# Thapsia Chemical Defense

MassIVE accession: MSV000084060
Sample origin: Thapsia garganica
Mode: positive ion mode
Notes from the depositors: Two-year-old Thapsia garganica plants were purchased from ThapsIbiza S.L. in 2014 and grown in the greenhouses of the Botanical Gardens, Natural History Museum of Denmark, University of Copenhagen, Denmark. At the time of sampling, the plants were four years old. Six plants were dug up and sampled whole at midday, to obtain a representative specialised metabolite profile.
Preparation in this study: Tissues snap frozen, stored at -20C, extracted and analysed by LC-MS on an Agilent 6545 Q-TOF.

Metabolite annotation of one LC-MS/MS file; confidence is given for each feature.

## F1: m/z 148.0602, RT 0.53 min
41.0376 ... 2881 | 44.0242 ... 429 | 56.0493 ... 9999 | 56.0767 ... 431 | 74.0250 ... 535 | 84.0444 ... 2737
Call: Best structure, with high confidence: glutamic acid, NC(CCC(=O)O)C(=O)O (C5H9NO4, [M+H]+). Likely class: Carboxylic acids and derivatives. Estimated probability 0.91.
Ranked candidates for C5H9NO4 [M+H]+: 0.91 glutamic acid, NC(CCC(=O)O)C(=O)O; 0.09 other
Peaks: m/z 41.0376 C3H5+; m/z 56.0493 C3H6N+; m/z 84.0444 C4H6NO+

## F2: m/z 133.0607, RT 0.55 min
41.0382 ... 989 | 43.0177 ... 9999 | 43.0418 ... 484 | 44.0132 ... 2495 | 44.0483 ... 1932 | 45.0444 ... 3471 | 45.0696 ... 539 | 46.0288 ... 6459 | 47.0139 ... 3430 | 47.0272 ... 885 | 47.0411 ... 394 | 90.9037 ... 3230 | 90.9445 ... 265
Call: C4H9N2O3+; most likely C4H8N2O3 as [M+H]+. No structure assigned. Estimated probability 0.96.
Ranked candidates for C4H8N2O3 [M+H]+: 0.19 2-acetamido-2-aminoacetic acid, CC(=O)NC(N)C(=O)O; 0.81 other
Peaks: m/z 41.0382 C3H5+; m/z 43.0177 C2H3O+; m/z 44.0132 CH2NO+; m/z 44.0483 C2H6N+; m/z 45.0696 C3H9+; m/z 46.0288 CH4NO+

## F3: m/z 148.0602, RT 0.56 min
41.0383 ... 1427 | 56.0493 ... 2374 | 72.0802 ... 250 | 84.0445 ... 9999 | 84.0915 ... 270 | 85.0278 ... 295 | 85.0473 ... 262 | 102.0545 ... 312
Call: Neutral formula C5H9NO4 ([M+H]+); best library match glutamic acid, SMILES C(=O)(O)CCC(N)C(=O)O.
Peaks: m/z 41.0383 C3H5+; m/z 56.0493 C3H6N+; m/z 84.0445 C4H6NO+; m/z 85.0278 C4H5O2+; m/z 102.0545 C4H8NO2+

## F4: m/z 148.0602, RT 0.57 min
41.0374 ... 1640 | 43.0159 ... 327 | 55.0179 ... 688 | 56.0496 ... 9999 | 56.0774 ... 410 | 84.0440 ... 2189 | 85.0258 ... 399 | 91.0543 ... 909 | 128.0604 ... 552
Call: Best structure, with high confidence: glutamic acid, NC(CCC(=O)O)C(=O)O (C5H9NO4, [M+H]+). Likely class: Carboxylic acids and derivatives. Estimated probability 0.90.
Ranked candidates for C5H9NO4 [M+H]+: 0.90 glutamic acid, NC(CCC(=O)O)C(=O)O; 0.10 other
Peaks: m/z 41.0374 C3H5+; m/z 55.0179 C3H3O+; m/z 56.0496 C3H6N+; m/z 84.0440 C4H6NO+

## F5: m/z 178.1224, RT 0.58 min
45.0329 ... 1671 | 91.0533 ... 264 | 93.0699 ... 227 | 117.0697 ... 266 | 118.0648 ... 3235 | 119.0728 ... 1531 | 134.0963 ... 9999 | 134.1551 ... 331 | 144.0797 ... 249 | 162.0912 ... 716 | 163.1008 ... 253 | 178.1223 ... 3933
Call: C11H16NO+; most likely C11H15NO as [M+H]+. No structure assigned. Estimated probability 0.91.
Peaks: m/z 45.0329 C2H5O+; m/z 118.0648 C8H8N+; m/z 119.0728 C8H9N+•; m/z 134.0963 C9H12N+; m/z 162.0912 C10H12NO+; m/z 178.1223 precursor

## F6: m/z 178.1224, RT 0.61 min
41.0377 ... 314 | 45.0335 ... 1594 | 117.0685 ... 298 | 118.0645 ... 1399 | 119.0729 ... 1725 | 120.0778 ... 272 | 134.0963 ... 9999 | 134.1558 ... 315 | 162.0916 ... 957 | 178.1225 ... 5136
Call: C11H16NO+; most likely C11H15NO as [M+H]+. No structure assigned. Estimated probability 0.92.
Peaks: m/z 45.0335 C2H5O+; m/z 118.0645 C8H8N+; m/z 119.0729 C8H9N+•; m/z 134.0963 C9H12N+; m/z 162.0916 C10H12NO+; m/z 178.1225 precursor

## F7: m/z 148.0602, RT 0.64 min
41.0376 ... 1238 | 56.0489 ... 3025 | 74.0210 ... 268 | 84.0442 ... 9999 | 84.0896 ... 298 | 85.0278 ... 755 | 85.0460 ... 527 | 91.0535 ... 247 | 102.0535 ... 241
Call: glutamic acid, C5H9NO4, [M+H]+, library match (level 2). SMILES NC(CCC(=O)O)C(=O)O Regioisomers cannot be ruled out by MS2.
Peaks: m/z 41.0376 C3H5+; m/z 56.0489 C3H6N+; m/z 84.0442 C4H6NO+; m/z 85.0278 C4H5O2+; m/z 102.0535 C4H8NO2+

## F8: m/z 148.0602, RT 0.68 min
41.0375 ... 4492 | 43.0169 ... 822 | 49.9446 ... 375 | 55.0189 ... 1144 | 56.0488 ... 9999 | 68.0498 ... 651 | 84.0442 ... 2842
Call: The ion is C5H10NO4+. Estimated probability 1.00.
Peaks: m/z 41.0375 C3H5+; m/z 43.0169 C2H3O+; m/z 56.0488 C3H6N+; m/z 68.0498 C4H6N+; m/z 84.0442 C4H6NO+

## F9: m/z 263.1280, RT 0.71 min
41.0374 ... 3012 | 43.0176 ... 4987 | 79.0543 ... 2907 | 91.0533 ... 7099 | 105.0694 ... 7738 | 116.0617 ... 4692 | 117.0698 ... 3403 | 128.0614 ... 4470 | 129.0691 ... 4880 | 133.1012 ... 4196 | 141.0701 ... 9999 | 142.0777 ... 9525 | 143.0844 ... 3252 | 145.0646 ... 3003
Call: C15H19O4+; most likely C15H18O4 as [M+H]+. No structure assigned. Estimated probability 0.93.
Peaks: m/z 41.0374 C3H5+; m/z 43.0176 C2H3O+; m/z 79.0543 C6H7+; m/z 91.0533 C7H7+; m/z 105.0694 C8H9+; m/z 116.0617 C9H8+•; m/z 117.0698 C9H9+; m/z 128.0614 C10H8+•; m/z 129.0691 C10H9+; m/z 133.1012 C10H13+; m/z 141.0701 C11H9+; m/z 142.0777 C11H10+•; m/z 143.0844 C11H11+; m/z 145.0646 C10H9O+

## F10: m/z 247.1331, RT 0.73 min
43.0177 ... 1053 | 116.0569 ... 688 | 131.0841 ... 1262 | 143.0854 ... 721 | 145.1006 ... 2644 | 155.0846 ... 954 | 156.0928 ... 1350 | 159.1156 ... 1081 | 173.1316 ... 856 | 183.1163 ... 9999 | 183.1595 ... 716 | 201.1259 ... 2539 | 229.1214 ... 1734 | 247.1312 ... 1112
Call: The ion is C15H19O3+. Estimated probability 1.00.
Peaks: m/z 43.0177 C2H3O+; m/z 131.0841 C10H11+; m/z 143.0854 C11H11+; m/z 145.1006 C11H13+; m/z 155.0846 C12H11+; m/z 156.0928 C12H12+•; m/z 159.1156 C12H15+; m/z 173.1316 C13H17+; m/z 183.1163 C14H15+; m/z 201.1259 C14H17O+; m/z 229.1214 C15H17O2+; m/z 247.1312 precursor

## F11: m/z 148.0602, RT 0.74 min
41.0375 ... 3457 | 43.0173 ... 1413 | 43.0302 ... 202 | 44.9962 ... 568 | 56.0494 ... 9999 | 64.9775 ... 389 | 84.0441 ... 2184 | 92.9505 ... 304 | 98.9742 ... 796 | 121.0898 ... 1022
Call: The ion is C5H10NO4+. Estimated probability 1.00.
Peaks: m/z 41.0375 C3H5+; m/z 43.0173 C2H3O+; m/z 44.9962 CHO2+; m/z 56.0494 C3H6N+; m/z 84.0441 C4H6NO+

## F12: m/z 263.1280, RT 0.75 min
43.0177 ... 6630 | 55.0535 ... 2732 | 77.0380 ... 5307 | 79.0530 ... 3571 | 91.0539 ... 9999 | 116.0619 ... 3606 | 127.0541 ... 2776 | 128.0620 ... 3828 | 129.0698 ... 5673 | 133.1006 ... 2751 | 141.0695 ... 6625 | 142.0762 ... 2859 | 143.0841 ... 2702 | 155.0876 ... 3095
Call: Formula C15H18O4, ion [M+H]+. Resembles Psilostachyin B (C=C1C(=O)OC2C1CCC(C)=C1CCC(=O)OC12C) but not peak for peak; possibly an isomer.
Peaks: m/z 43.0177 C2H3O+; m/z 55.0535 C4H7+; m/z 79.0530 C6H7+; m/z 91.0539 C7H7+; m/z 128.0620 C10H8+•; m/z 129.0698 C10H9+; m/z 133.1006 C10H13+; m/z 141.0695 C11H9+; m/z 142.0762 C11H10+•; m/z 143.0841 C11H11+

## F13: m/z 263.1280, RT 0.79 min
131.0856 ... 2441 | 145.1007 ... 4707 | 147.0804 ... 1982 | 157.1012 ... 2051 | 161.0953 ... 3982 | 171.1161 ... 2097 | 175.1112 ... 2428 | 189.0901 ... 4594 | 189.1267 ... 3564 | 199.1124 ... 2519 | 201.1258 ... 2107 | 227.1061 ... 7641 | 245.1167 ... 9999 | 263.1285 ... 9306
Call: The ion is C15H19O4+. Estimated probability 1.00.
Peaks: m/z 131.0856 C10H11+; m/z 145.1007 C11H13+; m/z 147.0804 C10H11O+; m/z 157.1012 C12H13+; m/z 161.0953 C11H13O+; m/z 171.1161 C13H15+; m/z 175.1112 C12H15O+; m/z 189.0901 C12H13O2+; m/z 189.1267 C13H17O+; m/z 199.1124 C14H15O+; m/z 201.1258 C14H17O+; m/z 227.1061 C15H15O2+; m/z 245.1167 C15H17O3+; m/z 263.1285 precursor

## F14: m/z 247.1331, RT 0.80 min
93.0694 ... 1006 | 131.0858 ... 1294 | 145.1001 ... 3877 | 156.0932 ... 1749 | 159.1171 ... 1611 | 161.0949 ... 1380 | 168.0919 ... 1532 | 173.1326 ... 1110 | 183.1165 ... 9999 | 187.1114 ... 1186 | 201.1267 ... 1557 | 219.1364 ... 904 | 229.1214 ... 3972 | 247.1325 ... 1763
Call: The ion is C15H19O3+. Estimated probability 1.00.
Peaks: m/z 93.0694 C7H9+; m/z 131.0858 C10H11+; m/z 145.1001 C11H13+; m/z 156.0932 C12H12+•; m/z 159.1171 C12H15+; m/z 161.0949 C11H13O+; m/z 168.0919 C13H12+•; m/z 173.1326 C13H17+; m/z 183.1165 C14H15+; m/z 187.1114 C13H15O+; m/z 201.1267 C14H17O+; m/z 219.1364 C14H19O2+; m/z 229.1214 C15H17O2+; m/z 247.1325 precursor

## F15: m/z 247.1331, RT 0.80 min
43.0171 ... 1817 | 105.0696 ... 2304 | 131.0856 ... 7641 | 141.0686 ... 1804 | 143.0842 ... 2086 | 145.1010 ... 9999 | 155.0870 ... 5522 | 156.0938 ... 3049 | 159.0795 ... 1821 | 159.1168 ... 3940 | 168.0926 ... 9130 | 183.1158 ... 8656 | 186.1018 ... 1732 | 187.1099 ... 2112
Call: The ion is C15H19O3+. Estimated probability 1.00.
Peaks: m/z 43.0171 C2H3O+; m/z 105.0696 C8H9+; m/z 131.0856 C10H11+; m/z 141.0686 C11H9+; m/z 143.0842 C11H11+; m/z 145.1010 C11H13+; m/z 156.0938 C12H12+•; m/z 159.0795 C11H11O+; m/z 159.1168 C12H15+; m/z 168.0926 C13H12+•; m/z 183.1158 C14H15+; m/z 187.1099 C13H15O+

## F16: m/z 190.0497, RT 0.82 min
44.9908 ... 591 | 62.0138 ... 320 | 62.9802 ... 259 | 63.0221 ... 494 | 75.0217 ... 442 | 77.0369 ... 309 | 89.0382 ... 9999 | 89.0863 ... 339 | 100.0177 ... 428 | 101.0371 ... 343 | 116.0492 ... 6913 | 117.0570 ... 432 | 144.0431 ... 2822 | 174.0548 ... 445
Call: Neutral formula C10H7NO3 ([M+H]+); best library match Kynurenic acid, SMILES O=C(O)c1cc(=O)c2ccccc2[nH]1.
Peaks: m/z 63.0221 C5H3+; m/z 89.0382 C7H5+; m/z 101.0371 C8H5+; m/z 116.0492 C8H6N+; m/z 144.0431 C9H6NO+

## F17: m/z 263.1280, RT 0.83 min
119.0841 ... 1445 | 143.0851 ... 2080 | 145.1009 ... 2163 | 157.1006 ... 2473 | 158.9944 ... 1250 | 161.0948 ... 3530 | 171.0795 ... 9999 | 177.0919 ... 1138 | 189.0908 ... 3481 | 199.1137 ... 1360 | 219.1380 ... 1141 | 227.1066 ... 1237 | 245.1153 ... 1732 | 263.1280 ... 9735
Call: The ion is C15H19O4+. Estimated probability 1.00.
Peaks: m/z 119.0841 C9H11+; m/z 143.0851 C11H11+; m/z 145.1009 C11H13+; m/z 157.1006 C12H13+; m/z 161.0948 C11H13O+; m/z 171.0795 C12H11O+; m/z 189.0908 C12H13O2+; m/z 219.1380 C14H19O2+; m/z 227.1066 C15H15O2+; m/z 245.1153 C15H17O3+; m/z 263.1280 precursor

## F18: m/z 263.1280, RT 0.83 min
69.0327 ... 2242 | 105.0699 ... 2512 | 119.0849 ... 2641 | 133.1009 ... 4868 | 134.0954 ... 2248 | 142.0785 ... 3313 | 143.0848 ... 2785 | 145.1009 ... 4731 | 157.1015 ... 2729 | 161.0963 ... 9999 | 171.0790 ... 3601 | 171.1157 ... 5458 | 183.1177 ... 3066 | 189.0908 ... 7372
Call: The ion is C15H19O4+. Estimated probability 1.00.
Peaks: m/z 69.0327 C4H5O+; m/z 105.0699 C8H9+; m/z 119.0849 C9H11+; m/z 133.1009 C10H13+; m/z 142.0785 C11H10+•; m/z 143.0848 C11H11+; m/z 145.1009 C11H13+; m/z 157.1015 C12H13+; m/z 161.0963 C11H13O+; m/z 171.0790 C12H11O+; m/z 171.1157 C13H15+; m/z 183.1177 C14H15+; m/z 189.0908 C12H13O2+

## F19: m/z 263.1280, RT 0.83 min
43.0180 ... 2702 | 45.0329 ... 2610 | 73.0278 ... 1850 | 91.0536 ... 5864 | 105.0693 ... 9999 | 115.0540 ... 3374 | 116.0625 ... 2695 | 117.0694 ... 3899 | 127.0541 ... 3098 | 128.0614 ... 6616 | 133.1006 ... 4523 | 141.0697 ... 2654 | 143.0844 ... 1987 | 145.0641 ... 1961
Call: C15H19O4+; most likely C15H18O4 as [M+H]+. No structure assigned. Estimated probability 0.93.
Peaks: m/z 43.0180 C2H3O+; m/z 45.0329 C2H5O+; m/z 73.0278 C3H5O2+; m/z 91.0536 C7H7+; m/z 105.0693 C8H9+; m/z 115.0540 C9H7+; m/z 116.0625 C9H8+•; m/z 117.0694 C9H9+; m/z 127.0541 C10H7+; m/z 128.0614 C10H8+•; m/z 133.1006 C10H13+; m/z 141.0697 C11H9+; m/z 143.0844 C11H11+; m/z 145.0641 C10H9O+

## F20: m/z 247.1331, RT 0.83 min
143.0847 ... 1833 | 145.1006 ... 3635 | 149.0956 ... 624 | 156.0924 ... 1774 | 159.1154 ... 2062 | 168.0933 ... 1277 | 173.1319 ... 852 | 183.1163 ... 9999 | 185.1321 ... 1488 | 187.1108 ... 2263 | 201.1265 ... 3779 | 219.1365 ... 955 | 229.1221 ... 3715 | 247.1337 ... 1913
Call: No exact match. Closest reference: Pterosin G, Cc1cc2c(c(C)c1CCO)C(=O)C(CO)C2 ([M+H]+ 235.1329), shifted by +12.0000 (+C). So [M+H]+ of C15H18O3. The link is tentative.
Peaks: m/z 143.0847 C11H11+; m/z 145.1006 C11H13+; m/z 156.0924 C12H12+•; m/z 159.1154 C12H15+; m/z 168.0933 C13H12+•; m/z 183.1163 C14H15+; m/z 187.1108 C13H15O+; m/z 201.1265 C14H17O+; m/z 229.1221 C15H17O2+; m/z 247.1337 precursor

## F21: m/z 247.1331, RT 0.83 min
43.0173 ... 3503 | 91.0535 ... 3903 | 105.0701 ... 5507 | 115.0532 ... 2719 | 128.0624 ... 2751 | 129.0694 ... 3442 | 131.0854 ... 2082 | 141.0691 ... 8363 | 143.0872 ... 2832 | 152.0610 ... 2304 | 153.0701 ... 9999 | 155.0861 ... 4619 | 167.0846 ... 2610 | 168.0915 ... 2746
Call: The ion is C15H19O3+. Estimated probability 1.00.
Peaks: m/z 43.0173 C2H3O+; m/z 91.0535 C7H7+; m/z 105.0701 C8H9+; m/z 115.0532 C9H7+; m/z 128.0624 C10H8+•; m/z 129.0694 C10H9+; m/z 131.0854 C10H11+; m/z 141.0691 C11H9+; m/z 152.0610 C12H8+•; m/z 153.0701 C12H9+; m/z 155.0861 C12H11+; m/z 167.0846 C13H11+

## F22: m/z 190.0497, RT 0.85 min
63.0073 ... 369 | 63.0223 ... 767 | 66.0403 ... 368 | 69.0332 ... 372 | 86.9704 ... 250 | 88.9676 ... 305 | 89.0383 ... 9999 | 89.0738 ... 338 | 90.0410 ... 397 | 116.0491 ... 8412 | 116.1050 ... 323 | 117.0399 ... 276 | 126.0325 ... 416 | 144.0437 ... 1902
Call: [M+H]+, C10H7NO3, O=C(O)c1cc(=O)c2ccccc2[nH]1, Kynurenic acid [level 2].
Peaks: m/z 63.0223 C5H3+; m/z 89.0383 C7H5+; m/z 116.0491 C8H6N+; m/z 144.0437 C9H6NO+

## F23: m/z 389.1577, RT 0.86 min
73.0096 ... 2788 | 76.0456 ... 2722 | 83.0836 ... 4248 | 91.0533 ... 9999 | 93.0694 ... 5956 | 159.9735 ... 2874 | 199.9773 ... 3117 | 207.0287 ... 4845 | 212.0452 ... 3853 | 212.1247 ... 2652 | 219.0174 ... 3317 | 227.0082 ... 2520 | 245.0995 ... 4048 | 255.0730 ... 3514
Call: No confident match or formula.

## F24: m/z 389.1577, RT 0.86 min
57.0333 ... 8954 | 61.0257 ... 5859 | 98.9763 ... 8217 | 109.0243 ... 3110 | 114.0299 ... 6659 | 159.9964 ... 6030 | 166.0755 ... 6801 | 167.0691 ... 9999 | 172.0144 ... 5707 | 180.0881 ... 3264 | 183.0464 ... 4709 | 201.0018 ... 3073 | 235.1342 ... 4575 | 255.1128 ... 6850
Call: Unassigned.

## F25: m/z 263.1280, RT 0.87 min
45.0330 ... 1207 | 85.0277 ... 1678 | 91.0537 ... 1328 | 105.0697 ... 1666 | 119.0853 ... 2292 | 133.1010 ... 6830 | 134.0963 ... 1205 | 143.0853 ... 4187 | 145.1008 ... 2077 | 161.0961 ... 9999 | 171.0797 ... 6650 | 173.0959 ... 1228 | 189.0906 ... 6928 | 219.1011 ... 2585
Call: The ion is C15H19O4+. Estimated probability 1.00.
Peaks: m/z 45.0330 C2H5O+; m/z 85.0277 C4H5O2+; m/z 91.0537 C7H7+; m/z 105.0697 C8H9+; m/z 119.0853 C9H11+; m/z 133.1010 C10H13+; m/z 143.0853 C11H11+; m/z 145.1008 C11H13+; m/z 161.0961 C11H13O+; m/z 171.0797 C12H11O+; m/z 173.0959 C12H13O+; m/z 189.0906 C12H13O2+; m/z 219.1011 C13H15O3+

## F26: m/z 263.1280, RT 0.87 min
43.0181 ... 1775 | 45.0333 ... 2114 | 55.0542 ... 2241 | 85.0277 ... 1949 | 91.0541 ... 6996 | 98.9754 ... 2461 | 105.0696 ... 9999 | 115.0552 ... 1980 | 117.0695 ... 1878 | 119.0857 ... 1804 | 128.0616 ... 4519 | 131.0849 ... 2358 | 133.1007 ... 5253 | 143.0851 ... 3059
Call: C15H19O4+; most likely C15H18O4 as [M+H]+. No structure assigned. Estimated probability 0.94.
Peaks: m/z 43.0181 C2H3O+; m/z 45.0333 C2H5O+; m/z 55.0542 C4H7+; m/z 85.0277 C4H5O2+; m/z 91.0541 C7H7+; m/z 105.0696 C8H9+; m/z 117.0695 C9H9+; m/z 119.0857 C9H11+; m/z 128.0616 C10H8+•; m/z 131.0849 C10H11+; m/z 133.1007 C10H13+; m/z 143.0851 C11H11+

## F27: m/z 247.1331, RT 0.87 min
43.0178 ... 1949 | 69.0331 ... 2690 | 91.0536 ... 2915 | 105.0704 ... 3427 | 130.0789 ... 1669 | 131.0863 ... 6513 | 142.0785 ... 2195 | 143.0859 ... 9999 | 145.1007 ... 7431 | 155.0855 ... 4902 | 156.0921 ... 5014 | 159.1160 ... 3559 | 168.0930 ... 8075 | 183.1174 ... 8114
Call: The ion is C15H19O3+. Estimated probability 1.00.
Peaks: m/z 43.0178 C2H3O+; m/z 69.0331 C4H5O+; m/z 91.0536 C7H7+; m/z 105.0704 C8H9+; m/z 131.0863 C10H11+; m/z 142.0785 C11H10+•; m/z 143.0859 C11H11+; m/z 145.1007 C11H13+; m/z 155.0855 C12H11+; m/z 156.0921 C12H12+•; m/z 159.1160 C12H15+; m/z 168.0930 C13H12+•; m/z 183.1174 C14H15+

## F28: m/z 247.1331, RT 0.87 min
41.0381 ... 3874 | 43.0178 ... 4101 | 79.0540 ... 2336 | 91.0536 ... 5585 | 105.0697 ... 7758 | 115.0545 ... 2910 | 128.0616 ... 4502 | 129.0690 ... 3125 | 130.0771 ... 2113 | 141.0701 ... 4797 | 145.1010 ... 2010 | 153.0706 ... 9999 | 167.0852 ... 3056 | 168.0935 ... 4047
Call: The ion is C15H19O3+. Estimated probability 1.00.
Peaks: m/z 41.0381 C3H5+; m/z 43.0178 C2H3O+; m/z 79.0540 C6H7+; m/z 91.0536 C7H7+; m/z 105.0697 C8H9+; m/z 115.0545 C9H7+; m/z 128.0616 C10H8+•; m/z 129.0690 C10H9+; m/z 130.0771 C10H10+•; m/z 141.0701 C11H9+; m/z 145.1010 C11H13+; m/z 153.0706 C12H9+; m/z 167.0852 C13H11+; m/z 168.0935 C13H12+•

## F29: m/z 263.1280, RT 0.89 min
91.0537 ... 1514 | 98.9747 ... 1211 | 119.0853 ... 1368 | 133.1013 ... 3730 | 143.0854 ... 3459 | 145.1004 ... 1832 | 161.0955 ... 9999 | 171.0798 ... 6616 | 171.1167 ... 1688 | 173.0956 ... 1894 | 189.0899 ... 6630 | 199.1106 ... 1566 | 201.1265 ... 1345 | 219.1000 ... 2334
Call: The ion is C15H19O4+. Estimated probability 1.00.
Peaks: m/z 91.0537 C7H7+; m/z 119.0853 C9H11+; m/z 133.1013 C10H13+; m/z 143.0854 C11H11+; m/z 145.1004 C11H13+; m/z 161.0955 C11H13O+; m/z 171.0798 C12H11O+; m/z 171.1167 C13H15+; m/z 173.0956 C12H13O+; m/z 189.0899 C12H13O2+; m/z 199.1106 C14H15O+; m/z 201.1265 C14H17O+; m/z 219.1000 C13H15O3+

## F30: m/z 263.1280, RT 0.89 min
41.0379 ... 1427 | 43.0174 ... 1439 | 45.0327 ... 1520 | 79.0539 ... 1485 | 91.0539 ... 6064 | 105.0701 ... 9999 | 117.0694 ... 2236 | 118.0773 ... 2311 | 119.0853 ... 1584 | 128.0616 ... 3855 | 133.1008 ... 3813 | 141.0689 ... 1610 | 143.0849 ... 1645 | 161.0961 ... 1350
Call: C15H19O4+; most likely C15H18O4 as [M+H]+. No structure assigned. Estimated probability 0.96.
Peaks: m/z 41.0379 C3H5+; m/z 43.0174 C2H3O+; m/z 45.0327 C2H5O+; m/z 79.0539 C6H7+; m/z 91.0539 C7H7+; m/z 105.0701 C8H9+; m/z 117.0694 C9H9+; m/z 118.0773 C9H10+•; m/z 119.0853 C9H11+; m/z 128.0616 C10H8+•; m/z 133.1008 C10H13+; m/z 141.0689 C11H9+; m/z 143.0849 C11H11+; m/z 161.0961 C11H13O+

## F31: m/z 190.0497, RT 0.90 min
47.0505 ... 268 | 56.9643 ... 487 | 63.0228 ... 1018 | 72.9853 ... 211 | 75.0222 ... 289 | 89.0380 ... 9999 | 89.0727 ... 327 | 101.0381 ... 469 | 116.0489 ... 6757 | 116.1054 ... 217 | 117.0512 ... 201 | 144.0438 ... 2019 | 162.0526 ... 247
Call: [M+H]+ of Kynurenic acid (C10H7NO3); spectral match. c1ccc2c(=O)cc(C(=O)O)[nH]c2c1.
Peaks: m/z 63.0228 C5H3+; m/z 89.0380 C7H5+; m/z 101.0381 C8H5+; m/z 116.0489 C8H6N+; m/z 144.0438 C9H6NO+

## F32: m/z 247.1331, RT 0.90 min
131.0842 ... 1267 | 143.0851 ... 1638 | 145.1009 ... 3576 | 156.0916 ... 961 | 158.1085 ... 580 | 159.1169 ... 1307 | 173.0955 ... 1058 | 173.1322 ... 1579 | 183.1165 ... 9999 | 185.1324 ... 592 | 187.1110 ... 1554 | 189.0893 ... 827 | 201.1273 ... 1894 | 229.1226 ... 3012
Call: The ion is C15H19O3+. Estimated probability 1.00.
Peaks: m/z 131.0842 C10H11+; m/z 143.0851 C11H11+; m/z 145.1009 C11H13+; m/z 159.1169 C12H15+; m/z 173.0955 C12H13O+; m/z 173.1322 C13H17+; m/z 183.1165 C14H15+; m/z 185.1324 C14H17+; m/z 187.1110 C13H15O+; m/z 189.0893 C12H13O2+; m/z 201.1273 C14H17O+; m/z 229.1226 C15H17O2+

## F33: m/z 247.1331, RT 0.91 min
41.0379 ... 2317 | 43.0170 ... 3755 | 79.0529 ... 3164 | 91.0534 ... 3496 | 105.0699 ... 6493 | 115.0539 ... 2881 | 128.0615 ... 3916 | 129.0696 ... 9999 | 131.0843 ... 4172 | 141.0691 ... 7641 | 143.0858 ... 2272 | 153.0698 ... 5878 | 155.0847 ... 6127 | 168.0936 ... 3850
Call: The ion is C15H19O3+. Estimated probability 1.00.
Peaks: m/z 41.0379 C3H5+; m/z 43.0170 C2H3O+; m/z 79.0529 C6H7+; m/z 91.0534 C7H7+; m/z 105.0699 C8H9+; m/z 115.0539 C9H7+; m/z 128.0615 C10H8+•; m/z 129.0696 C10H9+; m/z 131.0843 C10H11+; m/z 141.0691 C11H9+; m/z 143.0858 C11H11+; m/z 153.0698 C12H9+; m/z 155.0847 C12H11+; m/z 168.0936 C13H12+•
